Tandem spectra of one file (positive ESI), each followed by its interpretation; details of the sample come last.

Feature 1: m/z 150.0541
m/z 51.023/100[C4H3+] 65.038/27[C5H5+] 53.016/18 98.011/16 50.015/16 66.046/14 67.042/14 55.934/13 80.049/13[C5H6N+] 74.016/11 56.011/11 77.039/9[C6H5+] 53.038/7[C4H5+] 52.027/6 57.932/5 55.042/5
Best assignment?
The ion is C8H8NO2+. Estimated probability 0.99. Retention 0.5 min.

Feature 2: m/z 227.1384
m/z 68.049/100[C4H6N+] 58.066/21[C3H8N+] 56.048/18[C3H6N+] 86.059/15[C4H8NO+] 70.063/14[C4H8N+] 96.041/12 97.040/10[C4H5N2O+] 77.036/10 53.039/8[C4H5+] 69.051/7 130.070/6 57.023/6 102.031/5 91.053/5[C7H7+] 93.051/4 55.017/4[C3H3O+] 101.035/4[C3H5N2O2+] 65.040/4[C5H5+] 115.052/4 74.013/4 80.048/3 66.032/3 85.050/3 152.044/3 57.055/2 89.038/2
Which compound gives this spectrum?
Likely formula C11H18N2O3 ([M+H]+, ion C11H19N2O3+). Estimated probability 0.92. Retention 0.9 min.
Structure candidates for C11H18N2O3 [M+H]+, most likely first: CC(C)CC1NC(=O)C2C(O)CCN2C1=O: 0.10; cyclo(L-Leu-L-4-Hyp), CC(C)CC1NC(=O)C2CC(O)CN2C1=O: 0.09; CCC(C)C1NC(=O)C2C(O)CCN2C1=O: 0.06; CCC(C)C1NC(=O)C2CC(O)CN2C1=O: 0.04; other: 0.71

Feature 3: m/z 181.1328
m/z 77.038/100[C6H5+] 67.039/42 51.021/39[C4H3+] 55.053/30[C4H7+] 81.056/21 128.058/17 75.020/16 54.031/16 70.065/16[C4H8N+] 152.039/15 86.019/13 72.936/10 68.051/10[C4H6N+] 82.029/5[C4H4NO+]
What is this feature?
Likely formula C10H16N2O ([M+H]+, ion C10H17N2O+). Estimated probability 0.92. Retention 1.0 min.
Structure candidates for C10H16N2O [M+H]+, most likely first: Rilmenidine, C1COC(NC(C2CC2)C2CC2)=N1: 0.19; other: 0.81

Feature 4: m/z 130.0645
m/z 51.022/100[C4H3+] 50.014/41 74.013/34 77.038/20[C6H5+] 52.025/19 75.021/13 64.028/12 55.932/9 62.016/9 116.052/8 63.026/7 61.006/6 76.031/6 53.938/4 66.041/4 78.030/3 115.059/3
Identity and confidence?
The ion is C9H8N+. Estimated probability 0.99. Retention 1.4 min.

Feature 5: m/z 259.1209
m/z 127.054/100[C10H7+] 65.038/80[C5H5+] 77.037/74[C6H5+] 128.049/64[C9H6N+] 154.064/60[C11H8N+] 91.054/42[C7H7+] 89.038/37[C7H5+] 153.054/29 179.058/24 181.073/20 126.047/18 101.039/17[C8H5+] 115.050/17 102.044/17 183.082/13 51.023/12[C4H3+] 140.045/11 130.064/11[C9H8N+] 256.091/11 116.051/11 155.062/11 255.092/10 180.058/9 104.047/9 106.060/9 182.087/8 242.079/7 75.023/7 152.048/7[C11H6N+] 113.035/7 141.053/7 142.065/7[C10H8N+] 78.040/6 68.051/6[C4H6N+] 125.040/6 127.018/6
Best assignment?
Likely formula C18H14N2 ([M+H]+, ion C18H15N2+). Estimated probability 0.95. Retention 1.5 min.
Structure candidates for C18H14N2 [M+H]+, most likely first: 1-benzyl-9H-pyrido[3,4-b]indole, c1ccc(Cc2nccc3c2[nH]c2ccccc23)cc1: 0.09; Marinoquinoline C, c1ccc(Cc2nc3ccccc3c3cc[nH]c23)cc1: 0.04; other: 0.87

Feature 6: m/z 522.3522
m/z 86.096/100[C5H12N+] 124.999/82[C2H6O4P+] 60.080/60[C3H10N+] 72.080/44 104.106/43[C5H14NO+] 55.053/35[C4H7+] 98.983/30[H4O4P+] 71.073/22 184.073/11[C5H15NO4P+] 58.065/10[C3H8N+] 87.098/9 69.070/7[C5H9+] 185.071/7 70.066/6[C4H8N+] 79.054/6[C6H7+] 216.113/6 126.000/6 321.223/5 93.066/5 162.062/5 59.072/5 166.059/4 67.056/4[C5H7+] 57.069/4[C4H9+] 83.087/4 81.032/4 167.058/4 100.116/4 105.111/3 269.107/3 57.033/3[C3H5O+] 95.083/3 56.049/3[C3H6N+] 171.112/3 131.083/3 97.099/3[C7H13+]
Best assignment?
C26H53NO7P, [M]+: LPC 18:1 or an isomer (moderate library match). The chain is known only by its carbons and double bonds. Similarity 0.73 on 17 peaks. Retention 1.7 min.

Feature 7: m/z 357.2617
m/z 55.054/100[C4H7+] 77.039/21[C6H5+] 81.068/19[C6H9+] 57.069/16[C4H9+] 69.067/15 346.976/13 93.067/10 79.052/5 91.052/5
What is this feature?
Likely formula C20H36O5 ([M+H]+, ion C20H37O5+). Estimated probability 0.92. Retention 2.4 min.

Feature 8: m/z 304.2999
m/z 91.054/100[C7H7+] 65.038/44[C5H5+] 58.065/31[C3H8N+] 92.058/9 66.041/4
What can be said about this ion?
Benzododecinium, CCCCCCCCCCCC[N+](C)(C)Cc1ccccc1 or a close isomer (C21H38N, [M]+). Estimated probability 0.90. Retention 2.5 min.
Structure candidates for C21H38N [M]+, most likely first: Benzododecinium, CCCCCCCCCCCC[N+](C)(C)Cc1ccccc1: 0.90; other: 0.10

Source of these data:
Source: Antarctic bacteria
Instrument: Agilent QTOF
Run details: medium: CGA; treatment: lipopolysaccharide (LPS)
Study: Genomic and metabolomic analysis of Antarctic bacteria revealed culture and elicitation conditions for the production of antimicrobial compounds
Keywords: Metabolome, Antarctic, Bacteria
